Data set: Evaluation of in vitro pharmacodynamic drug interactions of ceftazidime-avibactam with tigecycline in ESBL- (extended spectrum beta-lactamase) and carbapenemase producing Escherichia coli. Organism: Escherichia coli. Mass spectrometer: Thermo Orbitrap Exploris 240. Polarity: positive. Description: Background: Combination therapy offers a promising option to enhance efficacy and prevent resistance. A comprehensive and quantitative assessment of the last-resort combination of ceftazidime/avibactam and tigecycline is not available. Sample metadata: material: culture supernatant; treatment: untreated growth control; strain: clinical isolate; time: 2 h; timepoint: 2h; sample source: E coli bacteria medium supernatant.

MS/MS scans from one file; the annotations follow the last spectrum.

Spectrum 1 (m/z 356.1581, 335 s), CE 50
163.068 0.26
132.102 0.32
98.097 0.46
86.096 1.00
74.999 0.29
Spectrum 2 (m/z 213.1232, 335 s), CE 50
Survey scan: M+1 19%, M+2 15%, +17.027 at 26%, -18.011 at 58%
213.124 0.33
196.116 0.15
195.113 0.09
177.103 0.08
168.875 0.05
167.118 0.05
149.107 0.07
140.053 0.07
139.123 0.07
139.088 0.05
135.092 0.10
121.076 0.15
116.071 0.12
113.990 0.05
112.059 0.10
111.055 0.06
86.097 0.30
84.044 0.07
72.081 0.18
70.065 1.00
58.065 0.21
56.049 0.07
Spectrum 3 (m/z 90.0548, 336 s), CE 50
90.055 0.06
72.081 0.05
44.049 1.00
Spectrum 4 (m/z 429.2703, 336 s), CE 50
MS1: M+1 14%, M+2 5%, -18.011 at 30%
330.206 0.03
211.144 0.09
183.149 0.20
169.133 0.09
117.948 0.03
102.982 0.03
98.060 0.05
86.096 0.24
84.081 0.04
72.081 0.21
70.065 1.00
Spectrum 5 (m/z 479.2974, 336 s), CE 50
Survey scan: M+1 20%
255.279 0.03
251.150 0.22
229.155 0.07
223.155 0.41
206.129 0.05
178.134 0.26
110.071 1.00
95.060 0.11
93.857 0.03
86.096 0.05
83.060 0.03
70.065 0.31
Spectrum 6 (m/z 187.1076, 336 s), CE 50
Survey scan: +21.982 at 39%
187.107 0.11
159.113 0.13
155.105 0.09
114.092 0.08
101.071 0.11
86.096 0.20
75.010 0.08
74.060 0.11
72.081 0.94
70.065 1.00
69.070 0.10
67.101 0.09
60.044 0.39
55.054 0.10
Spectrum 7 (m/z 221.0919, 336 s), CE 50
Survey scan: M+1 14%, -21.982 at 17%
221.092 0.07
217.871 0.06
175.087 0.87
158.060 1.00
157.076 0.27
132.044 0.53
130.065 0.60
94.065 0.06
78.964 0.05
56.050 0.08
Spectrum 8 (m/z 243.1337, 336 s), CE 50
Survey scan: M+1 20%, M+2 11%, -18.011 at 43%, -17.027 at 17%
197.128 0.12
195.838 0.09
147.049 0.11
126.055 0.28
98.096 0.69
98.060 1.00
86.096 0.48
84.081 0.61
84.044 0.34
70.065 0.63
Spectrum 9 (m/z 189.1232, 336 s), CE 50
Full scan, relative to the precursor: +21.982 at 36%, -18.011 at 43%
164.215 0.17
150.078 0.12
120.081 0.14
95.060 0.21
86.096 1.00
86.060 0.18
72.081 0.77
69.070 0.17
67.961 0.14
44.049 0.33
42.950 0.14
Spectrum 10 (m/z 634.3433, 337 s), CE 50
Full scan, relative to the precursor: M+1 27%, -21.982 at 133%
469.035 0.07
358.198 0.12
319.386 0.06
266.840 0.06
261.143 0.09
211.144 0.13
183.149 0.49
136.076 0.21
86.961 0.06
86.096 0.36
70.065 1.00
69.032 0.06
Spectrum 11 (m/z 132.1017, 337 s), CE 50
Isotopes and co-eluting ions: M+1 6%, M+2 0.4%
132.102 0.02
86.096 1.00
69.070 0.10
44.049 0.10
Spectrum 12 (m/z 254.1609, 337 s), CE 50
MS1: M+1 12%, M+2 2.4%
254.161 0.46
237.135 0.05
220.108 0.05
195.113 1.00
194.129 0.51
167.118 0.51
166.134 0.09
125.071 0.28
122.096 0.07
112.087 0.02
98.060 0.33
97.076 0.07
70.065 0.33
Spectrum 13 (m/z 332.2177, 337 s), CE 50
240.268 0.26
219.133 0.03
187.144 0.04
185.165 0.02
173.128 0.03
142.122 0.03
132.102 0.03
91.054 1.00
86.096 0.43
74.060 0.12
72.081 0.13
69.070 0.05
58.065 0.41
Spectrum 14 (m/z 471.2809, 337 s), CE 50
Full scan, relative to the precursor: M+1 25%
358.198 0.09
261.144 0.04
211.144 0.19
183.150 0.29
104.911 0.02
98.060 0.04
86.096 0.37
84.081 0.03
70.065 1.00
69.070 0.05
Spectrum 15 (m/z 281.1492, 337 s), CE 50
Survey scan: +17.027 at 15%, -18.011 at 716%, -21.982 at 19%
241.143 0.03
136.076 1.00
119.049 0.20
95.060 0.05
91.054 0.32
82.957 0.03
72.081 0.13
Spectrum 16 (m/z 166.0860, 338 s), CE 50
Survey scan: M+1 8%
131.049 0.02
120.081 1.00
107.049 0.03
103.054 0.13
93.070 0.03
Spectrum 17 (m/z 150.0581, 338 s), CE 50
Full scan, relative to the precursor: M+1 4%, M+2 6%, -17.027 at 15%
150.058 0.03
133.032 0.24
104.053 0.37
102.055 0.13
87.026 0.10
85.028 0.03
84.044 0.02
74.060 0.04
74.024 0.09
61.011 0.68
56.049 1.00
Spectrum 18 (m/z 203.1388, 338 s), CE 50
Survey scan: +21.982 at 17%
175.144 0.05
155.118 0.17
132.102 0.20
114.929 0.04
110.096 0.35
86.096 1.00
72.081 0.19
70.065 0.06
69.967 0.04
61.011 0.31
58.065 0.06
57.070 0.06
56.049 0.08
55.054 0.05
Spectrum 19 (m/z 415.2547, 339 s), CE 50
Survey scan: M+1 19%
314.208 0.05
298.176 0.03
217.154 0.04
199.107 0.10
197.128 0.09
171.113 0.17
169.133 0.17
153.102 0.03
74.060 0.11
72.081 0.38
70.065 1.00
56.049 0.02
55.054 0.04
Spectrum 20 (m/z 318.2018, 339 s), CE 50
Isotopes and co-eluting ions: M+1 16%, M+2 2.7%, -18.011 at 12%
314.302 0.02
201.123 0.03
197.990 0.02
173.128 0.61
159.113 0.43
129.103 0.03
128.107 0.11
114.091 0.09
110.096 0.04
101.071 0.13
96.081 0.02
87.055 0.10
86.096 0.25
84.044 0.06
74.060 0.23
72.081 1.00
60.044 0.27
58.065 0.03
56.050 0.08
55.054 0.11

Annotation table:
1 (356.1581): Ion C14H27KN3O5+, likely [M+K]+ of C14H27N3O5; structure open. Another ion of the same compound would help confirm this.
Peak assignments: 86.096 C5H12N+; 98.097 C6H12N+; 132.102 C6H14NO2+
2 (213.1232): The ion is C10H17N2O3+. Likely class: Carboxylic acids and derivatives. Possibly formed in the source.
Peak assignments: 56.049 C3H6N+; 58.065 C3H8N+; 70.065 C4H8N+; 72.081 C4H10N+; 84.044 C4H6NO+; 86.097 C5H12N+; 111.055 C5H7N2O+; 116.071 C5H10NO2+ (loss of C5H7NO); 121.076 C7H9N2+ (loss of C3H8O3); 135.092 C8H11N2+ (loss of C2H6O3); 139.123 C8H15N2+ (loss of C2H2O3); 149.107 C9H13N2+ (loss of CH2O2 + H2O); 167.118 C9H15N2O+ (loss of CH2O2); 177.103 C10H13N2O+ (loss of 2 H2O); 195.113 C10H15N2O2+ (loss of H2O); 213.124 C10H17N2O3+ precursor
3 (90.0548): The ion is C3H8NO2+. Likely class: Carboxylic acids and derivatives. Possibly formed in the source.
Peak assignments: 44.049 C2H6N+ (loss of CH2O2); 90.055 C3H8NO2+ precursor
4 (429.2703): Ion C20H37N4O6+, likely [M+H]+ of C20H36N4O6; structure open.
Peak assignments: 70.065 C4H8N+; 72.081 C4H10N+; 84.081 C5H10N+; 86.096 C5H12N+; 98.060 C5H8NO+; 169.133 C9H17N2O+; 183.149 C10H19N2O+; 211.144 C11H19N2O2+
Candidates for C20H36N4O6 [M+H]+, with the chance of each: CCC(C)C(NC(=O)C1CCCN1C(=O)C(N)C(C)C)C(=O)NC(C(=O)O)C(C)O (in silico): 0.08; CC(C)CC(NC(=O)C1CCCN1C(=O)C(N)C(C)C)C(=O)NC(C(=O)O)C(C)O (in silico): 0.04; something else: 0.88
5 (479.2974): The ion is C23H39N6O5+. Likely class: Polypeptides.
Peak assignments: 70.065 C4H8N+; 86.096 C5H12N+; 95.060 C5H7N2+; 110.071 C5H8N3+; 178.134 C10H16N3+; 206.129 C11H16N3O+; 223.155 C11H19N4O+; 229.155 C11H21N2O3+; 251.150 C12H19N4O2+
6 (187.1076): The ion is C8H15N2O3+. Likely class: Carboxylic acids and derivatives.
Peak assignments: 55.054 C4H7+; 60.044 C2H6NO+; 69.070 C5H9+; 70.065 C4H8N+; 72.081 C4H10N+; 74.060 C3H8NO+; 86.096 C5H12N+; 101.071 C4H9N2O+ (loss of C4H6O2); 114.092 C6H12NO+ (loss of C2H3NO2); 159.113 C7H15N2O2+ (loss of CO); 187.107 C8H15N2O3+ precursor
7 (221.0919): Ion C11H13N2O3+, likely [M+H]+ of C11H12N2O3; structure open. Likely class: Indoles and derivatives.
Peak assignments: 56.050 C3H6N+; 94.065 C6H8N+; 130.065 C9H8N+ (loss of C2H5NO3); 132.044 C8H6NO+ (loss of C3H7NO2); 157.076 C10H9N2+ (loss of CH2O2 + H2O); 158.060 C10H8NO+ (loss of CH5NO2); 175.087 C10H11N2O+ (loss of CH2O2); 221.092 C11H13N2O3+ precursor
Candidates for C11H12N2O3 [M+H]+, with the chance of each: Oxindolylalanine, NC(CC1C(=O)Nc2ccccc21)C(=O)O: 0.37; O=C(O)C1CC2c3ccccc3NOC2N1: 0.04; 2-(3-amino-2-oxo-3,4-dihydro-1H-quinolin-4-yl)acetic acid, NC1C(=O)Nc2ccccc2C1CC(=O)O: 0.04; O=C(O)C1CC2(O)c3ccccc3NC2N1: 0.03; something else: 0.52
8 (243.1337): The ion is C11H19N2O4+. Possibly formed in the source.
Peak assignments: 70.065 C4H8N+; 84.044 C4H6NO+; 84.081 C5H10N+; 86.096 C5H12N+; 98.060 C5H8NO+; 98.096 C6H12N+; 126.055 C6H8NO2+; 197.128 C10H17N2O2+ (loss of CH2O2)
9 (189.1232): Ion C8H17N2O3+, likely [M+H]+ of C8H16N2O3; structure open. Likely class: Carboxylic acids and derivatives.
Peak assignments: 44.049 C2H6N+; 69.070 C5H9+; 72.081 C4H10N+; 86.060 C4H8NO+; 86.096 C5H12N+; 95.060 C5H7N2+ (loss of C3H10O3)
10 (634.3433): Ion C31H48N5O9+, likely [M+H]+ of C31H47N5O9; structure open. Likely class: Polypeptides.
Peak assignments: 70.065 C4H8N+; 86.096 C5H12N+; 136.076 C8H10NO+; 183.149 C10H19N2O+; 211.144 C11H19N2O2+; 358.198 C16H28N3O6+
11 (132.1017): Tentative: Leucine (C6H13NO2, [M+H]+), CC(C)CC(N)C(=O)O, or a close isomer. Alternative with the same formula: Norleucine (CCCCC(N)C(=O)O). Compound class: Carboxylic acids and derivatives.
Peak assignments: 44.049 C2H6N+ (loss of C4H8O2); 69.070 C5H9+ (loss of CH5NO2); 86.096 C5H12N+ (loss of CH2O2); 132.102 C6H14NO2+ precursor
12 (254.1609): The ion is C11H20N5O2+. Likely class: Carboxylic acids and derivatives.
Peak assignments: 70.065 C4H8N+; 97.076 C5H9N2+; 98.060 C5H8NO+; 122.096 C8H12N+; 125.071 C6H9N2O+; 166.134 C9H16N3+ (loss of C2H4N2O2); 167.118 C9H15N2O+ (loss of C2H5N3O); 194.129 C10H16N3O+ (loss of CH4N2O); 195.113 C10H15N2O2+ (loss of CH5N3); 237.135 C11H17N4O2+ (loss of NH3); 254.161 C11H20N5O2+ precursor
13 (332.2177): Ion C15H30N3O5+, likely [M+H]+ of C15H29N3O5; structure open.
Peak assignments: 58.065 C3H8N+; 69.070 C5H9+; 72.081 C4H10N+; 74.060 C3H8NO+; 86.096 C5H12N+; 91.054 C7H7+
Candidates for C15H29N3O5 [M+H]+, with the chance of each: Ile-Thr-Val, CCC(C)C(N)C(=O)NC(C(=O)NC(C(=O)O)C(C)C)C(C)O: 0.50; Leu-Thr-Val, CC(C)CC(N)C(=O)NC(C(=O)NC(C(=O)O)C(C)C)C(C)O: 0.08; something else: 0.42
14 (471.2809): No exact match. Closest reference: diprotin A, CCC(C)C(N)C(=O)N1CCCC1C(=O)NC(C(=O)O)C(C)CC ([M+H]+ 342.2387), shifted by +129.0426 (+C5H7NO3). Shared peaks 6, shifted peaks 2. Likely C22H38N4O7, observed as [M+H]+. The link is tentative.
Peak assignments: 69.070 C5H9+; 70.065 C4H8N+; 86.096 C5H12N+; 98.060 C5H8NO+; 183.150 C10H19N2O+; 211.144 C11H19N2O2+; 261.144 C11H21N2O5+
15 (281.1492): Tyrosyl-Valine, CC(C)C(NC(=O)C(N)Cc1ccc(O)cc1)C(=O)O or a close isomer (C14H20N2O4, [M+H]+). Likely class: Carboxylic acids and derivatives.
Peak assignments: 72.081 C4H10N+; 91.054 C7H7+; 95.060 C5H7N2+; 119.049 C8H7O+; 136.076 C8H10NO+
Candidates for C14H20N2O4 [M+H]+, with the chance of each: Tyrosyl-Valine, CC(C)C(NC(=O)C(N)Cc1ccc(O)cc1)C(=O)O: 1.00; something else: 0.00
16 (166.0860): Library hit: Phenylalanine; C9H11NO2; [M+H]+; NC(Cc1ccccc1)C(=O)O. Belongs to Carboxylic acids and derivatives.
Peak assignments: 93.070 C7H9+ (loss of C2H3NO2); 103.054 C8H7+ (loss of CH5NO2); 107.049 C7H7O+ (loss of C2H5NO); 120.081 C8H10N+ (loss of CH2O2); 131.049 C9H7O+ (loss of H2O + NH3)
17 (150.0581): [M+H]+ of Methionine (C5H11NO2S); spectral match. CSCCC(N)C(=O)O.
Peak assignments: 56.049 C3H6N+ (loss of C2H6O2S); 61.011 C2H5S+ (loss of C3H7NO2); 74.024 C2H4NO2+ (loss of C3H8S); 74.060 C3H8NO+ (loss of C2H4OS); 84.044 C4H6NO+ (loss of CH6OS); 85.028 C4H5O2+ (loss of CH7NS); 87.026 C4H7S+ (loss of CH5NO2); 102.055 C4H8NO2+ (loss of CH4S); 104.053 C4H10NS+ (loss of CH2O2); 133.032 C5H9O2S+ (loss of NH3); 150.058 C5H12NO2S+ precursor
18 (203.1388): Ion C9H19N2O3+, likely [M+H]+ of C9H18N2O3; structure open.
Peak assignments: 55.054 C4H7+; 56.049 C3H6N+; 57.070 C4H9+; 58.065 C3H8N+; 70.065 C4H8N+; 72.081 C4H10N+; 86.096 C5H12N+; 110.096 C7H12N+ (loss of C2H7NO3); 132.102 C6H14NO2+ (loss of C3H5NO); 155.118 C8H15N2O+ (loss of CH4O2); 175.144 C8H19N2O2+ (loss of CO)
Candidates for C9H18N2O3 [M+H]+, with the chance of each: Ala-Ile, CCC(C)C(NC(=O)C(C)N)C(=O)O: 0.05; Ala-Leu, CC(C)CC(NC(=O)C(C)N)C(=O)O: 0.05; something else: 0.90
19 (415.2547): Ion C19H35N4O6+, likely [M+H]+ of C19H34N4O6; structure open. Likely class: Polypeptides.
Peak assignments: 70.065 C4H8N+; 72.081 C4H10N+; 74.060 C3H8NO+; 169.133 C9H17N2O+; 171.113 C8H15N2O2+; 197.128 C10H17N2O2+; 199.107 C9H15N2O3+; 314.208 C15H28N3O4+
Candidates for C19H34N4O6 [M+H]+, with the chance of each: CC(C)C(NC(=O)C(NC(=O)C1CCCN1C(=O)C(N)C(C)O)C(C)C)C(=O)O (in silico): 0.21; something else: 0.79
20 (318.2018): Ion C14H28N3O5+, likely [M+H]+ of C14H27N3O5; structure open. Likely class: Carboxylic acids and derivatives.
Peak assignments: 55.054 C4H7+; 56.050 C3H6N+; 60.044 C2H6NO+; 72.081 C4H10N+; 74.060 C3H8NO+; 84.044 C4H6NO+; 86.096 C5H12N+; 87.055 C3H7N2O+; 101.071 C4H9N2O+; 114.091 C6H12NO+; 128.107 C7H14NO+; 159.113 C7H15N2O2+; 173.128 C8H17N2O2+
Candidates for C14H27N3O5 [M+H]+, with the chance of each: Ser-Val-Leu, CC(C)CC(NC(=O)C(NC(=O)C(N)CO)C(C)C)C(=O)O: 0.12; Ser-Leu-Val, CC(C)CC(NC(=O)C(N)CO)C(=O)NC(C(=O)O)C(C)C: 0.06; Ser-Val-Ile, CCC(C)C(NC(=O)C(NC(=O)C(N)CO)C(C)C)C(=O)O: 0.04; something else: 0.78
